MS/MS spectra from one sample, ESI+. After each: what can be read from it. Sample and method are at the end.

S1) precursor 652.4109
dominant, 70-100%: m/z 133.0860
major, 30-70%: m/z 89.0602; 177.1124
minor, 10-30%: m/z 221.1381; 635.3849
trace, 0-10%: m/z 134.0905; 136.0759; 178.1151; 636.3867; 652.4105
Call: Composition C28H62NO15+; not identified further. Eluted at 3.5 min.
Annotated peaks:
  89.0602 = C4H9O2+
  133.0860 = C6H13O3+
  177.1124 = C8H17O4+
  221.1381 = C10H21O5+
  635.3849 = C28H59O15+ (NH3 lost)
  652.4105 = precursor

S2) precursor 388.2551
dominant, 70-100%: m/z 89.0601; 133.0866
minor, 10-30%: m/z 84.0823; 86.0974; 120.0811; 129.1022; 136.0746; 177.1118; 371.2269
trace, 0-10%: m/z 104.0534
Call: Composition C16H38NO9+; not identified further. Likely class: Organooxygen compounds. Eluted at 2.8 min.
Annotated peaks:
  89.0601 = C4H9O2+
  133.0866 = C6H13O3+
  177.1118 = C8H17O4+

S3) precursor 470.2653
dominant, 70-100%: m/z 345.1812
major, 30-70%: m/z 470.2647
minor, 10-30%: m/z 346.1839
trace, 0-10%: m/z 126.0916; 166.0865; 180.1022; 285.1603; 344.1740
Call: Composition C26H36N3O5+; not identified further. May be an in-source fragment. Eluted at 3.9 min.
Annotated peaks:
  126.0916 = C7H12NO+
  166.0865 = C9H12NO2+
  180.1022 = C10H14NO2+
  285.1603 = C17H21N2O2+ (C9H15NO3 lost)
  345.1812 = C19H25N2O4+ (C7H11NO lost)
  470.2647 = precursor

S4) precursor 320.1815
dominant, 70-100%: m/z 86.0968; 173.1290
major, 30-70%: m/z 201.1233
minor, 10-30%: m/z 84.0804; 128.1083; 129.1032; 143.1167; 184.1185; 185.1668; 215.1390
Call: Likely formula C13H25N3O6 ([M+H]+, ion C13H26N3O6+). Eluted at 0.5 min.
Candidates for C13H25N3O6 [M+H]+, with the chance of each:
  Ser-Ile-Thr, CCC(C)C(NC(=O)C(N)CO)C(=O)NC(C(=O)O)C(C)O 0.26
  Ser-Leu-Thr, CC(C)CC(NC(=O)C(N)CO)C(=O)NC(C(=O)O)C(C)O 0.11
  none of these 0.63
Annotated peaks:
  84.0804 = C5H10N+
  86.0968 = C5H12N+
  129.1032 = C6H13N2O+ (C7H13NO5 lost)
  173.1290 = C8H17N2O2+ (C5H9NO4 lost)
  201.1233 = C9H17N2O3+ (C4H9NO3 lost)
  215.1390 = C10H19N2O3+ (C3H7NO3 lost)

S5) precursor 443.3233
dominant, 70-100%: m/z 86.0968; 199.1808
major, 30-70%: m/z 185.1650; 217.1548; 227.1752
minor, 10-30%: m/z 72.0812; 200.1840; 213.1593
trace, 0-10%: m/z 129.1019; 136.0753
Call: Likely formula C22H42N4O5 ([M+H]+, ion C22H43N4O5+). Eluted at 3.4 min.
Candidates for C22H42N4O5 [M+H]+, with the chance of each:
  CCC(C)C(N)C(=O)NC(C(=O)NC(C(=O)NC(C(=O)O)C(C)C)C(C)C)C(C)CC 0.20
  CCC(C)C(NC(=O)C(N)CC(C)C)C(=O)NC(C(=O)NC(C(=O)O)C(C)C)C(C)C (in silico) 0.07
  CCC(C)C(N)C(=O)NC(CC(C)C)C(=O)NC(C(=O)NC(C(=O)O)C(C)C)C(C)C (in silico) 0.04
  none of these 0.69
Annotated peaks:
  72.0812 = C4H10N+
  86.0968 = C5H12N+
  129.1019 = C6H13N2O+
  136.0753 = C8H10NO+
  185.1650 = C10H21N2O+
  199.1808 = C11H23N2O+
  213.1593 = C11H21N2O2+
  217.1548 = C10H21N2O3+
  227.1752 = C12H23N2O2+

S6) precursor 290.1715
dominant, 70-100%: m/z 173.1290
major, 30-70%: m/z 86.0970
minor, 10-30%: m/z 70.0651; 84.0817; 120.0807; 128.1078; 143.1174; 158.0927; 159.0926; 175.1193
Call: Composition C12H24N3O5+; not identified further. Eluted at 0.6 min.
Annotated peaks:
  70.0651 = C4H8N+
  84.0817 = C5H10N+
  86.0970 = C5H12N+
  120.0807 = C8H10N+ (C4H14N2O5 lost)
  128.1078 = C7H14NO+ (C5H10N2O4 lost)
  143.1174 = C7H15N2O+ (C5H9NO4 lost)
  158.0927 = C6H12N3O2+ (C6H12O3 lost)
  159.0926 = C10H11N2+ (C2H13NO5 lost)
  173.1290 = C8H17N2O2+ (C4H7NO3 lost)

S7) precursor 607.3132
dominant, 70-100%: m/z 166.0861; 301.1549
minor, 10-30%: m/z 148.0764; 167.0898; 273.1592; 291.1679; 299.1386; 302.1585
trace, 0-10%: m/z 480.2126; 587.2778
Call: Likely formula C33H42N4O7 ([M+H]+, ion C33H43N4O7+). Likely class: Tetrapyrroles and derivatives. Eluted at 4.7 min.
Annotated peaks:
  148.0764 = C9H10NO+
  166.0861 = C9H12NO2+
  273.1592 = C16H21N2O2+
  299.1386 = C17H19N2O3+
  301.1549 = C17H21N2O3+
  480.2126 = C26H30N3O6+ (C7H13NO lost)

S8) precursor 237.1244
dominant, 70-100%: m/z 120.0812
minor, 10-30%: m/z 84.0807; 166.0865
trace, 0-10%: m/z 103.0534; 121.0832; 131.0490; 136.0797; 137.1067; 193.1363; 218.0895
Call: Likely formula C12H16N2O3 ([M+H]+, ion C12H17N2O3+). Likely class: Carboxylic acids and derivatives. Eluted at 0.9 min.
Annotated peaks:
  84.0807 = C5H10N+ (C7H7NO3 lost)
  120.0812 = C8H10N+ (C4H7NO3 lost)
  131.0490 = C9H7O+ (C3H10N2O2 lost)
  137.1067 = C8H13N2+ (C4H4O3 lost)
  166.0865 = C9H12NO2+ (C3H5NO lost)

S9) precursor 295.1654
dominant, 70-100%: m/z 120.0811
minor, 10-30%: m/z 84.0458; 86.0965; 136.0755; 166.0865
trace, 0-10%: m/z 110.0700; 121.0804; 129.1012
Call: Composition C15H23N2O4+; not identified further. Eluted at 1.0 min.
Annotated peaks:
  86.0965 = C5H12N+
  120.0811 = C8H10N+ (C7H13NO4 lost)
  136.0755 = C8H10NO+ (C7H13NO3 lost)
  166.0865 = C9H12NO2+ (C6H11NO2 lost)

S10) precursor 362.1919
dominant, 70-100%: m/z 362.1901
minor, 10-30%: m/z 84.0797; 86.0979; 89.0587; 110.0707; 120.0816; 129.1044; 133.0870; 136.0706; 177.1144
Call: Unknown. Eluted at 3.5 min.

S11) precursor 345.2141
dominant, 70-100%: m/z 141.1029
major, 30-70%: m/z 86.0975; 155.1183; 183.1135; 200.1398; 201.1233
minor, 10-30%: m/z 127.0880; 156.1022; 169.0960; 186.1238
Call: Likely formula C15H28N4O5 ([M+H]+, ion C15H29N4O5+). Eluted at 2.2 min.
Candidates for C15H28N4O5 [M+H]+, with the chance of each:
  Asn-Val-Leu, CC(C)CC(NC(=O)C(NC(=O)C(N)CC(N)=O)C(C)C)C(=O)O 0.19
  Asn-Val-Ile, CCC(C)C(NC(=O)C(NC(=O)C(N)CC(N)=O)C(C)C)C(=O)O 0.05
  none of these 0.76
Annotated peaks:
  86.0975 = C5H12N+
  141.1029 = C7H13N2O+
  155.1183 = C8H15N2O+ (C7H14N2O4 lost)
  156.1022 = C8H14NO2+ (C7H15N3O3 lost)
  183.1135 = C9H15N2O2+ (C6H14N2O3 lost)
  186.1238 = C8H16N3O2+ (C7H13NO3 lost)
  200.1398 = C9H18N3O2+ (C6H11NO3 lost)
  201.1233 = C9H17N2O3+ (C6H12N2O2 lost)

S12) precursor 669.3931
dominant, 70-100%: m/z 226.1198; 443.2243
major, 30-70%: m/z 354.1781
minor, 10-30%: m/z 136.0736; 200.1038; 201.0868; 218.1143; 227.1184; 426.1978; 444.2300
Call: Not annotated. Eluted at 2.8 min.

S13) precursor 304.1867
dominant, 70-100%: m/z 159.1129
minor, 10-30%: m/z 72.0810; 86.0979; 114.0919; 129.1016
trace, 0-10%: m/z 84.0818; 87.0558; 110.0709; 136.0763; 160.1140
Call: Likely formula C13H25N3O5 ([M+H]+, ion C13H26N3O5+). Eluted at 0.8 min.
Candidates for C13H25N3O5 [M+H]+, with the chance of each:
  Ser-Val-Val, CC(C)C(NC(=O)C(NC(=O)C(N)CO)C(C)C)C(=O)O 0.38
  none of these 0.62
Annotated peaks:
  72.0810 = C4H10N+
  84.0818 = C5H10N+
  87.0558 = C3H7N2O+
  110.0709 = C5H8N3+ (C8H18O5 lost)
  114.0919 = C6H12NO+ (C7H14N2O4 lost)
  129.1016 = C6H13N2O+ (C7H13NO4 lost)
  136.0763 = C8H10NO+ (C5H16N2O4 lost)
  159.1129 = C7H15N2O2+ (C6H11NO3 lost)

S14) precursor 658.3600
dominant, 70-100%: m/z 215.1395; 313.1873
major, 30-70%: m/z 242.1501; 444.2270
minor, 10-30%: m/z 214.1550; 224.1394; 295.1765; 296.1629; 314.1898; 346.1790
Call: Likely formula C29H51N7O8S ([M+H]+, ion C29H52N7O8S+). Eluted at 3.4 min.
Annotated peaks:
  214.1550 = C10H20N3O2+
  215.1395 = C10H19N2O3+
  224.1394 = C11H18N3O2+
  242.1501 = C11H20N3O3+
  313.1873 = C14H25N4O4+
  444.2270 = C19H34N5O5S+

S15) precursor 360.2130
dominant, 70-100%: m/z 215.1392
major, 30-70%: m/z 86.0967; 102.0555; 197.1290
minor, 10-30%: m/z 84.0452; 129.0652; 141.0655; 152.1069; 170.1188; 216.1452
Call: Likely formula C16H29N3O6 ([M+H]+, ion C16H30N3O6+). Eluted at 2.3 min.
Candidates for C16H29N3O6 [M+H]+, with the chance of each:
  Glu-Ile-Val, CCC(C)C(NC(=O)C(N)CCC(=O)O)C(=O)NC(C(=O)O)C(C)C 0.12
  Glu-Leu-Val, CC(C)CC(NC(=O)C(N)CCC(=O)O)C(=O)NC(C(=O)O)C(C)C 0.08
  none of these 0.80
Annotated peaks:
  84.0452 = C4H6NO+
  86.0967 = C5H12N+
  102.0555 = C4H8NO2+
  129.0652 = C5H9N2O2+
  141.0655 = C6H9N2O2+
  152.1069 = C9H14NO+
  197.1290 = C10H17N2O2+ (C6H13NO4 lost)
  215.1392 = C10H19N2O3+ (C6H11NO3 lost)

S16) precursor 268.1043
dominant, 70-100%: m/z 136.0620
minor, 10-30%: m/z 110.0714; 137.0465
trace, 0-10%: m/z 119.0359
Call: C10H13N5O4, seen as [M+H]+; assigned to Adenosine, Nc1ncnc2c1ncn2C1OC(CO)C(O)C1O. Likely class: Purine nucleosides. Eluted at 0.3 min.
Candidates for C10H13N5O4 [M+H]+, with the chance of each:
  Adenosine, Nc1ncnc2c1ncn2C1OC(CO)C(O)C1O 0.91
  none of these 0.09
Annotated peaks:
  110.0714 = C5H8N3+ (C5H6N2O4 lost)
  136.0620 = C5H6N5+ protonated adenine
  137.0465 = C5H5N4O+ (C5H9NO3 lost)

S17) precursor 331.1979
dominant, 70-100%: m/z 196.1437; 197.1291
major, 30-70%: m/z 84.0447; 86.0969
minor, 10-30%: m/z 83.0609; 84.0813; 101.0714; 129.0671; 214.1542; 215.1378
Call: Likely formula C14H26N4O5 ([M+H]+, ion C14H27N4O5+). Eluted at 0.6 min.
Candidates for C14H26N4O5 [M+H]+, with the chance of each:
  Gln-Leu-Ala, CC(C)CC(NC(=O)C(N)CCC(N)=O)C(=O)NC(C)C(=O)O 0.14
  Gln-Ile-Ala, CCC(C)C(NC(=O)C(N)CCC(N)=O)C(=O)NC(C)C(=O)O 0.04
  none of these 0.82
Annotated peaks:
  83.0609 = C4H7N2+
  84.0447 = C4H6NO+
  84.0813 = C5H10N+
  86.0969 = C5H12N+
  101.0714 = C4H9N2O+
  196.1437 = C10H18N3O+ (C4H9NO4 lost)
  197.1291 = C10H17N2O2+ (C4H10N2O3 lost)

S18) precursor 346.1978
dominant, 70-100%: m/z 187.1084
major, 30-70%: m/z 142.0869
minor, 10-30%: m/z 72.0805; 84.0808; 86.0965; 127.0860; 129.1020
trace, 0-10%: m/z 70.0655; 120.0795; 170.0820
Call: Likely formula C15H27N3O6 ([M+H]+, ion C15H28N3O6+). Eluted at 2.4 min.
Candidates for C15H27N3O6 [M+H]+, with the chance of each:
  Asp-Val-Leu, CC(C)CC(NC(=O)C(NC(=O)C(N)CC(=O)O)C(C)C)C(=O)O 0.17
  Asp-Val-Ile, CCC(C)C(NC(=O)C(NC(=O)C(N)CC(=O)O)C(C)C)C(=O)O 0.08
  none of these 0.75
Annotated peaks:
  70.0655 = C4H8N+
  72.0805 = C4H10N+
  84.0808 = C5H10N+
  86.0965 = C5H12N+
  127.0860 = C6H11N2O+
  129.1020 = C6H13N2O+
  142.0869 = C7H12NO2+
  170.0820 = C8H12NO3+ (C7H16N2O3 lost)
  187.1084 = C8H15N2O3+ (C7H13NO3 lost)

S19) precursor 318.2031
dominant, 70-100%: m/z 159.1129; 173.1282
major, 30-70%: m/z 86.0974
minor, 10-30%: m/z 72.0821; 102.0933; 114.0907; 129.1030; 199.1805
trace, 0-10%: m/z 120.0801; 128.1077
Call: Likely formula C14H27N3O5 ([M+H]+, ion C14H28N3O5+). Eluted at 2.2 min.
Candidates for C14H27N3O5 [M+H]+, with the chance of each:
  Ser-Val-Leu, CC(C)CC(NC(=O)C(NC(=O)C(N)CO)C(C)C)C(=O)O 0.14
  Ser-Val-Ile, CCC(C)C(NC(=O)C(NC(=O)C(N)CO)C(C)C)C(=O)O 0.07
  none of these 0.79
Annotated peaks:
  86.0974 = C5H12N+
  114.0907 = C6H12NO+
  120.0801 = C8H10N+ (C6H18N2O5 lost)
  128.1077 = C7H14NO+ (C7H14N2O4 lost)
  129.1030 = C6H13N2O+ (C8H15NO4 lost)
  159.1129 = C7H15N2O2+ (C7H13NO3 lost)
  173.1282 = C8H17N2O2+ (C6H11NO3 lost)
  199.1805 = C11H23N2O+ (C3H5NO4 lost)

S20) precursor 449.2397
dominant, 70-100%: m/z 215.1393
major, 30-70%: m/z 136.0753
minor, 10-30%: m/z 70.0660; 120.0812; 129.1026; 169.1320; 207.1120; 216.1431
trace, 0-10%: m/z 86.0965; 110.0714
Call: Likely formula C22H32N4O6 ([M+H]+, ion C22H33N4O6+). Likely class: Polypeptides. Eluted at 2.6 min.
Candidates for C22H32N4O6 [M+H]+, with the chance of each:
  CC(N)C(=O)NC(Cc1ccc(O)cc1)C(=O)N1CCCC1C(=O)NC(C(=O)O)C(C)C (in silico) 0.09
  CC(NC(=O)C(N)Cc1ccc(O)cc1)C(=O)N1CCCC1C(=O)NC(C(=O)O)C(C)C (in silico) 0.05
  none of these 0.86
Annotated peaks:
  70.0660 = C4H8N+
  86.0965 = C5H12N+
  110.0714 = C5H8N3+
  120.0812 = C8H10N+
  129.1026 = C6H13N2O+
  136.0753 = C8H10NO+
  215.1393 = C10H19N2O3+

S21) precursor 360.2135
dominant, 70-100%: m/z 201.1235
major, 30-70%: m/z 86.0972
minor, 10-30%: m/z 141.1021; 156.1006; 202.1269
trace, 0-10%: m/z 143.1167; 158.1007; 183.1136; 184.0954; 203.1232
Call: Likely formula C16H29N3O6 ([M+H]+, ion C16H30N3O6+). Eluted at 3.1 min.
Annotated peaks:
  86.0972 = C5H12N+
  141.1021 = C7H13N2O+
  183.1136 = C9H15N2O2+ (C7H15NO4 lost)
  201.1235 = C9H17N2O3+ (C7H13NO3 lost)

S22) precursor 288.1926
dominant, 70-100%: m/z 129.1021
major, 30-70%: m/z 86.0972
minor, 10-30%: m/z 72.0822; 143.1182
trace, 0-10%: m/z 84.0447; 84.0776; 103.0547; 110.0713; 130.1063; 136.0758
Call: Likely formula C13H25N3O4 ([M+H]+, ion C13H26N3O4+). Eluted at 2.3 min.
Candidates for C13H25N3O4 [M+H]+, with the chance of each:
  Gly-Ile-Val, CCC(C)C(NC(=O)CN)C(=O)NC(C(=O)O)C(C)C 0.07
  Gly-Val-Ile, CCC(C)C(NC(=O)C(NC(=O)CN)C(C)C)C(=O)O 0.06
  none of these 0.87
Annotated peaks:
  84.0447 = C4H6NO+
  86.0972 = C5H12N+
  103.0547 = C8H7+ (C5H19N3O4 lost)
  110.0713 = C5H8N3+ (C8H18O4 lost)
  129.1021 = C6H13N2O+ (C7H13NO3 lost)
  136.0758 = C8H10NO+ (C5H16N2O3 lost)
  143.1182 = C7H15N2O+ (C6H11NO3 lost)

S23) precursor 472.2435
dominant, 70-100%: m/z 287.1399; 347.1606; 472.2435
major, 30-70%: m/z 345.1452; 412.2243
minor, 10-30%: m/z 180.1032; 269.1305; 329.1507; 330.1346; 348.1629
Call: Likely formula C25H33N3O6 ([M+H]+, ion C25H34N3O6+). Eluted at 4.3 min.
Annotated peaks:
  287.1399 = C16H19N2O3+ (C9H15NO3 lost)
  329.1507 = C18H21N2O4+ (C7H13NO2 lost)
  330.1346 = C18H20NO5+ (C7H14N2O lost)
  345.1452 = C18H21N2O5+ (C7H13NO lost)
  347.1606 = C18H23N2O5+ (C7H11NO lost)
  412.2243 = C23H30N3O4+ (C2H4O2 lost)
  472.2435 = precursor

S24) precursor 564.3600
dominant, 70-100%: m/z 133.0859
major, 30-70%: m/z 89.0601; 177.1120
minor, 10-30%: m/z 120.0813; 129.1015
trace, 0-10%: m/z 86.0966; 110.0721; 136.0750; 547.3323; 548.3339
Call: Composition C24H54NO13+; not identified further. Eluted at 3.3 min.
Annotated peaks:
  89.0601 = C4H9O2+
  133.0859 = C6H13O3+
  177.1120 = C8H17O4+
  547.3323 = C24H51O13+ (NH3 lost)

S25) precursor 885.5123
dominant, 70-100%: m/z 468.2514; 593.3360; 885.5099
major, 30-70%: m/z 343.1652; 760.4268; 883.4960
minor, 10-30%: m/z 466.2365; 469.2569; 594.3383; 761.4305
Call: No confident match or formula. Eluted at 4.9 min.

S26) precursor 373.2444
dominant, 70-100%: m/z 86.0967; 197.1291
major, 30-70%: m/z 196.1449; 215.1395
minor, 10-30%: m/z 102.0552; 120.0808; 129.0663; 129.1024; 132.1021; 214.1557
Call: Likely formula C17H32N4O5 ([M+H]+, ion C17H33N4O5+). Eluted at 2.9 min.
Annotated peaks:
  86.0967 = C5H12N+
  102.0552 = C4H8NO2+
  120.0808 = C8H10N+
  129.0663 = C5H9N2O2+
  129.1024 = C6H13N2O+
  132.1021 = C6H14NO2+
  196.1449 = C10H18N3O+ (C7H15NO4 lost)
  197.1291 = C10H17N2O2+ (C7H16N2O3 lost)
  214.1557 = C10H20N3O2+ (C7H13NO3 lost)
  215.1395 = C10H19N2O3+ (C7H14N2O2 lost)

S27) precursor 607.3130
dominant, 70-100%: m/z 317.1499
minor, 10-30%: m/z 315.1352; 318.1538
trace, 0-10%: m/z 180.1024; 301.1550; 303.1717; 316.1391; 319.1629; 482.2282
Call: Likely formula C33H42N4O7 ([M+H]+, ion C33H43N4O7+). Eluted at 4.3 min.
Candidates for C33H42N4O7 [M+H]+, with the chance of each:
  C=CC1=C(C)C(Cc2[nH]c(Cc3[nH]c(C=C4NC(=O)C(C)C4CC)c(C)c3CCC(=O)O)c(CC(O)C(=O)O)c2C)NC1=O 0.08
  C=CC1=C(C)C(Cc2[nH]c(Cc3[nH]c(C=C4NC(=O)C(C)C4CCO)c(C)c3CCC(=O)O)c(CCC(=O)O)c2C)NC1=O 0.04
  C=CC1=C(C)C(Cc2[nH]c(Cc3[nH]c(C=C4NC(=O)C(C)C4C(C)O)c(C)c3CCC(=O)O)c(CCC(=O)O)c2C)NC1=O 0.04
  CC=C1C(=O)NC(Cc2[nH]c(Cc3[nH]c(C=C4NC(=O)C(C)C4CC)c(C)c3CCC(=O)O)c(CCC(=O)O)c2C)C1=CO 0.03
  none of these 0.81
Annotated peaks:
  301.1550 = C17H21N2O3+
  315.1352 = C17H19N2O4+
  317.1499 = C17H21N2O4+
  482.2282 = C26H32N3O6+ (C7H11NO lost)

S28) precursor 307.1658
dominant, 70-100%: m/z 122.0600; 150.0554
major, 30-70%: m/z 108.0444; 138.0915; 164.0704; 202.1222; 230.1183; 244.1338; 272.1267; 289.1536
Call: Likely formula C16H22N2O4 ([M+H]+, ion C16H23N2O4+). Eluted at 3.8 min.
Annotated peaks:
  108.0444 = C6H6NO+ (C10H17NO3 lost)
  122.0600 = C7H8NO+ (C9H15NO3 lost)
  138.0915 = C8H12NO+ (C8H11NO3 lost)
  150.0554 = C8H8NO2+ (C8H15NO2 lost)
  164.0704 = C9H10NO2+ (C7H13NO2 lost)
  202.1222 = C13H16NO+ (C3H7NO3 lost)
  230.1183 = C14H16NO2+ (C2H7NO2 lost)
  244.1338 = C15H18NO2+ (CH5NO2 lost)

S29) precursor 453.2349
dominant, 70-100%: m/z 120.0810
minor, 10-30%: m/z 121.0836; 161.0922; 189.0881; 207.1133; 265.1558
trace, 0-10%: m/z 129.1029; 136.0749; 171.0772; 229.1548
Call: Likely formula C21H32N4O7 ([M+H]+, ion C21H33N4O7+). Eluted at 2.8 min.
Candidates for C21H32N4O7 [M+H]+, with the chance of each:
  CC(C)C(NC(=O)C(Cc1ccccc1)NC(=O)C(CO)NC(=O)C(N)C(C)O)C(=O)O (in silico) 0.21
  none of these 0.79
Annotated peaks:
  120.0810 = C8H10N+
  129.1029 = C6H13N2O+
  161.0922 = C6H13N2O3+
  171.0772 = C7H11N2O3+
  189.0881 = C7H13N2O4+
  207.1133 = C11H15N2O2+
  229.1548 = C11H21N2O3+
  265.1558 = C14H21N2O3+ (C7H12N2O4 lost)

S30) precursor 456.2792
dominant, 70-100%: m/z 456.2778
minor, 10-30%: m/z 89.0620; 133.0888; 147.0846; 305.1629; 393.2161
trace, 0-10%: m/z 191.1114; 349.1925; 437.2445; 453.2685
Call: Unassigned. Eluted at 6.2 min.

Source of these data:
Species: Homo sapiens
Instrument: maXis
Study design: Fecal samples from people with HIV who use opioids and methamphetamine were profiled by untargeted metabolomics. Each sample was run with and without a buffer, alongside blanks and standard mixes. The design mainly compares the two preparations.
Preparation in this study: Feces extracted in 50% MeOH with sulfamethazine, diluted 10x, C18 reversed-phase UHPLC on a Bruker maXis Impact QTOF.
This injection: extract: 50% methanol; treatment: with buffer; clinical group: HIV infection with opioid and methamphetamine addiction; method: C18 RP-UHPLC, Bruker maXis Impact; material: feces
Dataset: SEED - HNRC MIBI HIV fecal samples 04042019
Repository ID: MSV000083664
